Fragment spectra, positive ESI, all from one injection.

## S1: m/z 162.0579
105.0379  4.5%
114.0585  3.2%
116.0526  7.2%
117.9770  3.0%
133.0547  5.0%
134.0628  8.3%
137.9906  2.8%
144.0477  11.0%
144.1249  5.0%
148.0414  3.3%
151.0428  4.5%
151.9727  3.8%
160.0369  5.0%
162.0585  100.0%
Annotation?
C6H12NO2S+; most likely C6H11NO2S as [M+H]+. No structure assigned. (p = 0.92). tR 1.5 min.
Annotated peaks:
  m/z 105.0379 C4H9OS+ (loss of C2H3NO)
  m/z 116.0526 C5H10NS+ (loss of CH2O2)
  m/z 134.0628 C5H12NOS+ (loss of CO)
  m/z 144.0477 C6H10NOS+ (loss of H2O)
  m/z 162.0585 precursor

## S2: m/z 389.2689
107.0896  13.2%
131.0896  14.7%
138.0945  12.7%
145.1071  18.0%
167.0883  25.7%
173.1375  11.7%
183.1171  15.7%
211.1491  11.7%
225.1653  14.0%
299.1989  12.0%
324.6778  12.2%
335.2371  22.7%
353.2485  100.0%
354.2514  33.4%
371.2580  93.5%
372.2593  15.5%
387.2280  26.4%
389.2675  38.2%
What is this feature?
The ion is C24H37O4+. Likely class: Steroids and steroid derivatives. (p = 1.00). tR 3.6 min.
Chance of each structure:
  3,12-Diketocholanic acid, CC(CCC(=O)O)C1CCC2C3CCC4CC(=O)CCC4(C)C3CC(=O)C12C as [M+H]+, p=0.34
  3beta-Hydroxy-11-oxo-5beta-chol-8-en-24-oic Acid, CC(CCC(=O)O)C1CCC2C3=C(C(=O)CC21C)C1(C)CCC(O)CC1CC3 as [M+H]+, p=0.04
  7-Ketodeoxycholic acid, CC(CCC(=O)O)C1CCC2C3C(=O)CC4CC(O)CCC4(C)C3CC(O)C12C as [M+H-H2O]+, p=0.04
  other, p=0.58
Annotated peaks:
  m/z 183.1171 C14H15+
  m/z 211.1491 C16H19+ (loss of C8H18O4)
  m/z 225.1653 C17H21+ (loss of C7H16O4)
  m/z 299.1989 C20H27O2+ (loss of C4H10O2)
  m/z 335.2371 C24H31O+ (loss of 3 H2O)
  m/z 353.2485 C24H33O2+ (loss of 2 H2O)
  m/z 371.2580 C24H35O3+ (loss of H2O)
  m/z 389.2675 precursor

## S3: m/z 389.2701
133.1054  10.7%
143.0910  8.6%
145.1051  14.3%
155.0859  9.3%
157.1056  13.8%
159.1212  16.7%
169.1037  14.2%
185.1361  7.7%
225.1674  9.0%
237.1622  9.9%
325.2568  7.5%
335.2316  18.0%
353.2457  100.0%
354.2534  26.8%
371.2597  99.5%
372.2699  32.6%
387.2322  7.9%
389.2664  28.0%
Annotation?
The ion is C24H37O4+. Likely class: Steroids and steroid derivatives. (p = 1.00). tR 3.6 min.
Chance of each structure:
  3,12-Diketocholanic acid, CC(CCC(=O)O)C1CCC2C3CCC4CC(=O)CCC4(C)C3CC(=O)C12C as [M+H]+, p=0.10
  CC(CCC(=O)O)C1CCC2C3C(O)C(O)C4CC(O)CCC4(C)C3CC(O)C12C as [M+H-2H2O]+, p=0.05
  3beta,7alpha,12alpha-Trihydroxychol-5-en-24-oic Acid, CC(CCC(=O)O)C1CCC2C3C(O)C=C4CC(O)CCC4(C)C3CC(O)C12C as [M+H-H2O]+, p=0.04
  other, p=0.81
Annotated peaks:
  m/z 155.0859 C12H11+
  m/z 353.2457 C24H33O2+ (loss of 2 H2O)
  m/z 371.2597 C24H35O3+ (loss of H2O)
  m/z 389.2664 precursor

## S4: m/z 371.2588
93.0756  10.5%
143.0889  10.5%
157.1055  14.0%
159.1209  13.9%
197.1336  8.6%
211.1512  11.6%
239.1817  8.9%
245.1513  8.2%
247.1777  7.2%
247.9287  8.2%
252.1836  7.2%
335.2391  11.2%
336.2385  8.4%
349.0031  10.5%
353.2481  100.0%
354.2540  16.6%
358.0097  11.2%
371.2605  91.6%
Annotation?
The ion is C24H35O3+. (p = 0.99). tR 3.6 min.
Annotated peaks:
  m/z 197.1336 C15H17+ (loss of C9H18O3)
  m/z 335.2391 C24H31O+ (loss of 2 H2O)
  m/z 353.2481 C24H33O2+ (loss of H2O)
  m/z 371.2605 precursor

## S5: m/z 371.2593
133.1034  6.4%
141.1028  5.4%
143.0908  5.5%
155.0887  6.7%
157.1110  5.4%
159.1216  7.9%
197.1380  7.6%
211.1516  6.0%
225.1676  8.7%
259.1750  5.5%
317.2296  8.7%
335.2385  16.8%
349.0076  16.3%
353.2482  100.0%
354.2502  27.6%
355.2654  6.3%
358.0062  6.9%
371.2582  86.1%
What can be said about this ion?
The ion is C24H35O3+. (p = 0.98). tR 3.9 min.
Annotated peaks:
  m/z 335.2385 C24H31O+ (loss of 2 H2O)
  m/z 353.2482 C24H33O2+ (loss of H2O)
  m/z 371.2582 precursor

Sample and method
Sample origin: Homo sapiens
Mass spectrometer: impact
Study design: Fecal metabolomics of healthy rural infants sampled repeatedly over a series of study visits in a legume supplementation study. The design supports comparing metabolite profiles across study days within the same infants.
Clinical group: healthy
Material: feces
Extract: ethanol-water (9:1)
Method: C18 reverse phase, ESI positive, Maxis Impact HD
Time: day 6
Title: Malawi Legume Study
